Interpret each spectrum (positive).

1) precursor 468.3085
33-100%: m/z 327.2894 [C20H39O3+ loss of C2H8NO4P]
8-33%: m/z 57.0703 [C4H9+]; 62.0605 [C2H8NO+]; 71.0858 [C5H11+]; 328.2927
0-8%: m/z 60.0382; 74.0967 [C4H12N+]; 81.0701; 83.0856 [C6H11+]; 85.1013 [C6H13+]; 89.0597; 95.0855 [C7H11+]; 97.1012; 109.1011 [C8H13+]; 123.1168; 155.0102 [C3H8O5P+]; 163.9800; 182.0430; 216.0631; 296.2945 [C19H38NO+ loss of C3H9O6P]; 311.1062; 407.2551 [C20H40O6P+ loss of C2H7NO]
Interpretation: lysophosphatidylethanolamine; LPE 17:0; C22H46NO7P; [M+H]+. Eluted at 315 s.

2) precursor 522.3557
33-100%: m/z 104.1070 [C5H14NO+]; 184.0733 [C5H15NO4P+]
8-33%: m/z 86.0965 [C5H12N+]; 105.0698 [C8H9+]
0-8%: m/z 60.0812 [C3H10N+]; 74.9203; 89.0597; 98.9903; 105.1106; 142.1554; 154.8976; 157.7987; 175.0879; 185.0768; 317.2065; 339.2886 [C21H39O3+ loss of C5H14NO4P]; 522.3548 [C26H53NO7P+ (precursor)]
Interpretation: Lipid: LPC 18:1 (C26H52NO7P, [M+H]+). Eluted at 317 s.

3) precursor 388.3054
33-100%: m/z 71.0859 [C5H11+]; 81.0701 [C6H9+]; 99.0805 [C6H11O+]; 147.1169 [C11H15+]; 150.0551 [C8H8NO2+]; 279.2317 [C18H31O2+ loss of C3H11NO3]; 353.2689 [C21H37O4+ loss of H2O + NH3]
8-33%: m/z 67.0546 [C5H7+]; 69.0702 [C5H9+]; 83.0857 [C6H11+]; 91.0544 [C7H7+]; 93.0700 [C7H9+]; 95.0855 [C7H11+]; 105.0700 [C8H9+]; 107.0856 [C8H11+]; 123.1168 [C9H15+]; 135.1168 [C10H15+]; 149.1326 [C11H17+]; 165.1275 [C11H17O+]; 261.2207 [C18H29O+ loss of C3H13NO4]; 280.2347; 354.2725
Interpretation: The ion is C21H42NO5+. (p = 1.00). Eluted at 310 s.

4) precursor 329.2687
33-100%: m/z 57.0704 [C4H9+]; 67.0546 [C5H7+]; 69.0702 [C5H9+]; 81.0700 [C6H9+]; 83.0857 [C6H11+]; 93.0699 [C7H9+]; 95.0855 [C7H11+]; 97.1013 [C7H13+]; 107.0856 [C8H11+]; 121.1011 [C9H13+]; 123.1168 [C9H15+]; 135.1168 [C10H15+ loss of C9H22O4]; 149.1325 [C11H17+ loss of C8H20O4]; 219.2109 [C16H27+ loss of C3H10O4]; 237.2212 [C16H29O+ loss of C3H8O3]; 311.2581 [C19H35O3+ loss of H2O]
8-33%: m/z 55.0548 [C4H7+]; 71.0859 [C5H11+]; 97.0649 [C6H9O+]; 109.1013 [C8H13+]; 137.1326 [C10H17+ loss of C9H20O4]; 282.2795
Interpretation: C19H37O4+; most likely C19H36O4 as [M+H]+. No structure assigned. Class: Glycerolipids. (p = 0.96). Eluted at 351 s.

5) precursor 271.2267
33-100%: m/z 71.0858 [C5H11+]; 81.0701 [C6H9+ loss of C10H22O3]; 95.0856 [C7H11+ loss of C9H20O3]; 99.0805 [C6H11O+ loss of C10H20O2]; 109.1011 [C8H13+ loss of C8H18O3]
8-33%: m/z 57.0703 [C4H9+]; 67.0546 [C5H7+]; 69.0702 [C5H9+]; 71.0495 [C4H7O+]; 83.0856 [C6H11+ loss of C10H20O3]; 90.9768; 97.0649 [C6H9O+ loss of C10H22O2]; 97.1012 [C7H13+ loss of C9H18O3]; 99.0442 [C5H7O2+ loss of C11H24O]; 107.0855 [C8H11+ loss of C8H20O3]; 111.0804 [C7H11O+ loss of C9H20O2]; 123.1169 [C9H15+ loss of C7H16O3]; 133.1012 [C10H13+ loss of C6H18O3]; 189.1636 [C14H21+ loss of C2H10O3]; 207.1750 [C14H23O+ loss of C2H8O2]; 225.1857 [C14H25O2+ loss of C2H6O]; 243.1958 [C14H27O3+ loss of C2H4]
Interpretation: C16H31O3+; most likely C16H30O3 as [M+H]+. No structure assigned. Class: Fatty Acyls. (p = 0.96). Eluted at 350 s.
Structure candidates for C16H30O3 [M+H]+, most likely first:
- ethyl 9-oxotetradecanoate, CCCCCC(=O)CCCCCCCC(=O)OCC (0.49)
- not listed (0.51)

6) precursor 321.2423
33-100%: m/z 321.2423 [C20H33O3+ (precursor)]
8-33%: m/z 81.0700 [C6H9+]; 95.0855 [C7H11+]; 109.1010 [C8H13+]; 123.0804 [C8H11O+ loss of C12H22O2]; 151.1118 [C10H15O+ loss of C10H18O2]; 179.1429 [C12H19O+ loss of C8H14O2]; 303.2319 [C20H31O2+ loss of H2O]
0-8%: m/z 55.0547 [C4H7+]; 57.0703 [C4H9+]; 67.0545 [C5H7+]; 71.0859 [C5H11+]; 83.0856 [C6H11+]; 93.0698 [C7H9+]; 107.0855 [C8H11+]; 119.0855 [C9H11+]; 133.1011 [C10H13+ loss of C10H20O3]; 147.1166 [C11H15+ loss of C9H18O3]; 149.1324 [C11H17+ loss of C9H16O3]; 184.8891; 193.1224 [C12H17O2+ loss of C8H16O]; 265.1801 [C16H25O3+ loss of C4H8]
Interpretation: The ion is C20H33O3+. (p = 1.00). Eluted at 362 s.

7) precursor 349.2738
33-100%: m/z 349.2738 [C22H37O3+ (precursor)]
8-33%: m/z 95.0855 [C7H11+]; 123.0804 [C8H11O+]; 151.0965; 179.1430 [C12H19O+ loss of C10H18O2]; 293.2112 [C18H29O3+ loss of C4H8]; 313.2737
0-8%: m/z 57.0704 [C4H9+]; 69.0702 [C5H9+]; 71.0858 [C5H11+]; 81.0700 [C6H9+]; 83.0856 [C6H11+]; 85.1013 [C6H13+]; 89.0598; 109.1012 [C8H13+]; 119.0856 [C9H11+]; 133.1011 [C10H13+]; 180.1465; 239.2368 [C16H31O+ loss of C6H6O2]; 294.2144; 314.2768; 331.2639 [C22H35O2+ loss of H2O]
Interpretation: The ion is C22H37O3+. (p = 0.98). Eluted at 389 s.

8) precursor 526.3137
33-100%: m/z 341.3050 [C21H41O3+ loss of C3H8NO6P]
8-33%: m/z 57.0703 [C4H9+]; 71.0858 [C5H11+]; 81.0701 [C6H9+]; 83.0856 [C6H11+]; 85.1013 [C6H13+]; 89.0597 [C4H9O2+]; 95.0855 [C7H11+]; 97.1013 [C7H13+]; 342.3094
0-8%: m/z 55.0546; 57.0340 [C3H5O+]; 69.0702 [C5H9+]; 109.1014 [C8H13+]; 124.9562; 130.0460; 162.1735; 167.9797; 228.2647; 325.3340; 376.1762; 415.3700
Interpretation: The ion is C24H49NO9P+. Class: Glycerophospholipids. (p = 1.00). Eluted at 324 s.

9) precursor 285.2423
33-100%: m/z 57.0703 [C4H9+]; 71.0858 [C5H11+]; 285.2425 [C17H33O3+ (precursor)]
8-33%: m/z 57.0339 [C3H5O+]; 67.0546 [C5H7+]; 69.0702 [C5H9+]; 80.9479; 81.0700 [C6H9+]; 85.1013 [C6H13+]; 95.0855 [C7H11+ loss of C10H22O3]; 97.1011 [C7H13+ loss of C10H20O3]; 109.1011 [C8H13+ loss of C9H20O3]; 123.1168 [C9H15+ loss of C8H18O3]
0-8%: m/z 55.0547 [C4H7+]; 58.0737; 83.0856 [C6H11+]; 89.0599; 111.1166 [C8H15+ loss of C9H18O3]; 135.1170 [C10H15+ loss of C7H18O3]; 137.1323 [C10H17+ loss of C7H16O3]; 211.2056 [C14H27O+ loss of C3H6O2]; 229.2163 [C14H29O2+ loss of C3H4O]
Interpretation: The ion is C17H33O3+. Class: Glycerolipids. (p = 1.00). Eluted at 342 s.

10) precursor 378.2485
33-100%: m/z 129.0182 [C5H5O4+]; 185.0808 [C9H13O4+ loss of C9H23NO3]
8-33%: m/z 259.1540 [C13H23O5+ loss of C5H13NO2]
0-8%: m/z 111.0078 [C5H3O3+]; 130.0216; 139.0025; 157.0131 [C6H5O5+]; 186.0841
Interpretation: Neutral formula C18H32O7 ([M+NH4]+); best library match Tributyl citrate, SMILES CCCCOC(=O)CC(O)(CC(=O)OCCCC)C(=O)OCCCC. Compound class: Organic acids and derivatives > Carboxylic acids and derivatives. Eluted at 336 s.

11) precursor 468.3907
33-100%: m/z 89.0598; 133.0859; 283.1751 [C12H27O7+ loss of C12H27N]
8-33%: m/z 177.1121; 295.3190
0-8%: m/z 87.0442; 90.0631; 134.0891; 195.1226; 284.1783; 294.3156; 296.3218; 313.3294
Interpretation: C24H54NO7+; most likely C24H50O7 as [M+NH4]+. No structure assigned. Class: Organooxygen compounds. (p = 0.90). Eluted at 345 s.
Structure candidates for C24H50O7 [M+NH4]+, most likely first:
- Hexaethylene glycol monododecyl ether, CCCCCCCCCCCCOCCOCCOCCOCCOCCOCCO (0.15)
- CCCCCCCCCCC(C)OCCOCCOCCOCCOCCOCCO (in silico) (0.05)
- CCCCCCCC(CCCC)OCCOCCOCCOCCOCCOCCO (0.04)
- not listed (0.76)

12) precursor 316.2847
33-100%: m/z 299.2581 [C18H35O3+ loss of NH3]
8-33%: m/z 57.0704 [C4H9+]; 62.9822; 67.0546 [C5H7+]; 69.0702 [C5H9+]; 71.0859 [C5H11+]; 81.0701 [C6H9+]; 83.0857 [C6H11+]; 95.0856 [C7H11+]; 97.1012 [C7H13+]; 109.1012 [C8H13+]; 111.1168 [C8H15+]; 123.1167 [C9H15+ loss of C9H23NO3]; 125.1326 [C9H17+ loss of C9H21NO3]; 141.1274 [C9H17O+ loss of C9H21NO2]; 161.1324 [C12H17+ loss of C6H21NO3]; 245.2258 [C18H29+ loss of H9NO3]; 253.2519 [C17H33O+ loss of CH5NO2]; 263.2371 [C18H31O+ loss of 2 H2O + NH3]; 281.2477 [C18H33O2+ loss of H2O + NH3]; 300.2609
0-8%: m/z 137.0961 [C9H13O+ loss of C9H25NO2]
Interpretation: The ion is C18H38NO3+. Class: Fatty Acyls. (p = 1.00). Eluted at 353 s.

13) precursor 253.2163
33-100%: m/z 69.0702 [C5H9+ loss of C11H20O2]; 71.0858 [C5H11+ loss of C11H18O2]; 81.0700 [C6H9+ loss of C10H20O2]; 95.0855 [C7H11+ loss of C9H18O2]; 99.0805 [C6H11O+ loss of C10H18O]
8-33%: m/z 55.0547 [C4H7+ loss of C12H22O2]; 57.0704 [C4H9+ loss of C12H20O2]; 67.0546 [C5H7+ loss of C11H22O2]; 79.0544 [C6H7+ loss of C10H22O2]; 83.0857 [C6H11+ loss of C10H18O2]; 85.0285 [C4H5O2+ loss of C12H24]; 91.0390; 91.0542 [C7H7+ loss of C9H22O2]; 93.0699 [C7H9+ loss of C9H20O2]; 97.1013 [C7H13+ loss of C9H16O2]; 107.0855 [C8H11+ loss of C8H18O2]; 109.1012 [C8H13+ loss of C8H16O2]; 121.1012 [C9H13+ loss of C7H16O2]; 123.1167 [C9H15+ loss of C7H14O2]; 133.1012 [C10H13+ loss of C6H16O2]; 145.0497; 163.0604
Interpretation: The ion is C16H29O2+. Class: Fatty Acyls. (p = 1.00). Eluted at 316 s.
Structure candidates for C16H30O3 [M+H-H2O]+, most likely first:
- 11-Oxohexadecanoic acid, CCCCCC(=O)CCCCCCCCCC(=O)O (0.39)
- not listed (0.61)

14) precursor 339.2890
33-100%: m/z 69.0702 [C5H9+]; 81.0700 [C6H9+]; 95.0855 [C7H11+]; 97.1012 [C7H13+]; 121.1011 [C9H13+]; 339.2894 [C21H39O3+ (precursor)]
8-33%: m/z 55.0547 [C4H7+]; 57.0340 [C3H5O+]; 57.0703 [C4H9+]; 67.0546 [C5H7+]; 79.0545 [C6H7+]; 83.0856 [C6H11+]; 93.0699 [C7H9+]; 97.0647 [C6H9O+]; 107.0856 [C8H11+]; 109.1013 [C8H13+]; 111.1170 [C8H15+]; 135.1168 [C10H15+]; 149.1326 [C11H17+ loss of C10H22O3]
0-8%: m/z 71.0857 [C5H11+]; 133.1013 [C10H13+]; 277.2155 [C18H29O2+ loss of C3H10O]
Interpretation: The ion is C21H39O3+. Class: Glycerolipids. (p = 1.00). Eluted at 383 s.

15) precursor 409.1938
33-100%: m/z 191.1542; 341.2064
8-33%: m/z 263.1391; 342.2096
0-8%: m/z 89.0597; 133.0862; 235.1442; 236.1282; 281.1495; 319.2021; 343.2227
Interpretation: No annotation. Eluted at 335 s.

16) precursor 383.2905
33-100%: m/z 194.1177 [C11H16NO2+ loss of C10H23NO2]; 212.1280 [C11H18NO3+ loss of C10H21NO]
8-33%: m/z 57.0703 [C4H9+]; 71.0859 [C5H11+]; 121.1011 [C9H13+]; 134.0964 [C9H12N+]; 148.1121 [C10H14N+]; 149.0961 [C10H13O+]; 166.1228 [C10H16NO+]; 167.1065 [C10H15O2+]; 176.1074 [C11H14NO+]
0-8%: m/z 60.0448 [C2H6NO+]; 81.0700 [C6H9+]; 95.0854 [C7H11+]; 109.1012 [C8H13+]; 111.0443 [C6H7O2+]; 131.0857 [C10H11+]; 159.1167 [C12H15+]; 195.1209; 213.1316; 322.2617; 324.2542 [C19H34NO3+ loss of C2H5NO]
Interpretation: C21H39N2O4+; most likely C21H35NO4 as [M+NH4]+. No structure assigned. (p = 0.96). Eluted at 367 s.

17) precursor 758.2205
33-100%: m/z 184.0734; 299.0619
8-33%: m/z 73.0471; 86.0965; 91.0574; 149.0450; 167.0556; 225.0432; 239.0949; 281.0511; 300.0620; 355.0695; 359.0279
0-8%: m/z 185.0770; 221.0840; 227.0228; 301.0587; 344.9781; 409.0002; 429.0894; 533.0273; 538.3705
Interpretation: No annotation. Eluted at 352 s.

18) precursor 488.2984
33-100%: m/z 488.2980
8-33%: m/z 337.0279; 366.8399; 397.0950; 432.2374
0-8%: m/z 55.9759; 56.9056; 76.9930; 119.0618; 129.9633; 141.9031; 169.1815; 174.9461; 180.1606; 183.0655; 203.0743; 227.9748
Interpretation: Unknown. Eluted at 383 s.

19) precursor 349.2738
33-100%: m/z 123.0805 [C8H11O+]; 179.1431 [C12H19O+ loss of C10H18O2]; 349.2738 [C22H37O3+ (precursor)]
8-33%: m/z 57.0703 [C4H9+]; 71.0858 [C5H11+]; 85.1013 [C6H13+]; 89.0597; 95.0856 [C7H11+]; 151.0963; 293.2110 [C18H29O3+ loss of C4H8]
0-8%: m/z 69.0701 [C5H9+]; 81.0700 [C6H9+]; 83.0858 [C6H11+]; 93.0699 [C7H9+]; 103.0390 [C4H7O3+]; 107.0853 [C8H11+]; 109.0648 [C7H9O+]; 121.1012 [C9H13+]; 147.0654; 149.1328 [C11H17+]; 180.1465; 331.2635 [C22H35O2+ loss of H2O]
Interpretation: The ion is C22H37O3+. (p = 0.98). Eluted at 347 s.

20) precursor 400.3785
33-100%: m/z 311.2945 [C20H39O2+ loss of C4H11NO]
8-33%: m/z 312.2979; 400.3785 [C24H50NO3+ (precursor)]
0-8%: m/z 57.0703; 69.0702; 81.0700; 95.0855; 97.1011; 133.0647; 233.1167; 308.2943
Interpretation: The ion is C24H50NO3+. (p = 0.98). Eluted at 348 s.
Structure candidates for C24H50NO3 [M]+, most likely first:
- 2-hydroxyethyl-dimethyl-(2-octadecanoyloxyethyl)azanium, CCCCCCCCCCCCCCCCCC(=O)OCC[N+](C)(C)CCO (0.42)
- not listed (0.58)

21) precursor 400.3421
33-100%: m/z 85.0286 [C4H5O2+]; 133.0649 [C9H9O+]
8-33%: m/z 251.1280; 400.3429 [C23H46NO4+ (precursor)]
0-8%: m/z 57.9746; 60.0812 [C3H10N+]; 64.9177; 74.0968; 81.0449; 119.0857; 155.0904; 170.8159; 193.8986; 199.1620; 264.9973; 281.8255; 283.2623 [C18H35O2+ loss of C5H11NO2]; 360.8528
Interpretation: The ion is C23H46NO4+. Class: Fatty Acyls. (p = 1.00). Eluted at 315 s.

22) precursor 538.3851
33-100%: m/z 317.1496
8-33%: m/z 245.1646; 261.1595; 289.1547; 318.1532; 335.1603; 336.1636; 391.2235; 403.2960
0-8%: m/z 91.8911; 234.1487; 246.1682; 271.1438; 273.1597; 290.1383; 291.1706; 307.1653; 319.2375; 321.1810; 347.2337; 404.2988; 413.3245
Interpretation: Unknown. Eluted at 370 s.

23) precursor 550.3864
33-100%: m/z 104.1070 [C5H14NO+]; 184.0733 [C5H15NO4P+]
8-33%: m/z 86.0964 [C5H12N+]
0-8%: m/z 60.0811; 77.0056; 105.1103; 109.9468; 129.1443; 349.7760; 526.6063; 534.3666
Interpretation: Lipid: LPC 20:1 (C28H56NO7P, [M+H]+). The chain is known only by its carbons and double bonds. Eluted at 341 s.

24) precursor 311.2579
33-100%: m/z 55.0547 [C4H7+]; 67.0545 [C5H7+]; 69.0702 [C5H9+]; 81.0700 [C6H9+]; 83.0858 [C6H11+]; 91.0542 [C7H7+]; 95.0855 [C7H11+]; 97.1011 [C7H13+]; 99.0805 [C6H11O+]; 107.0853 [C8H11+]; 109.1010 [C8H13+]; 121.1012 [C9H13+ loss of C10H22O3]; 135.1168 [C10H15+ loss of C9H20O3]; 161.0959 [C11H13O+ loss of C8H22O2]; 311.2578 [C19H35O3+ (precursor)]
8-33%: m/z 57.0340 [C3H5O+]; 57.0704 [C4H9+]; 71.0859 [C5H11+]; 90.9767; 115.8497; 125.0960 [C8H13O+ loss of C11H22O2]; 169.8929
Interpretation: The ion is C19H35O3+. Class: Fatty Acyls. (p = 1.00). Eluted at 351 s.

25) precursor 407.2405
33-100%: m/z 407.2404 [C21H36NaO6+ (precursor)]
8-33%: m/z 89.0598; 133.0858; 149.0233 [C8H5O3+]; 195.1228 [C8H19O5+]
0-8%: m/z 56.0073; 57.0341 [C3H5O+]; 57.0703 [C4H9+]; 71.0858 [C5H11+]; 75.0443 [C3H7O2+]; 97.0131 [CH5O5+]; 126.1505; 177.1123; 264.7026; 265.7192; 351.1794; 359.3392
Interpretation: C21H36NaO6+; most likely C21H36O6 as [M+Na]+. No structure assigned. This ion alone may not settle the call. (p = 0.90). Eluted at 380 s.

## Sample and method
Sample origin: Homo sapiens
Instrument: Q Exactive
Sample: material: human milk
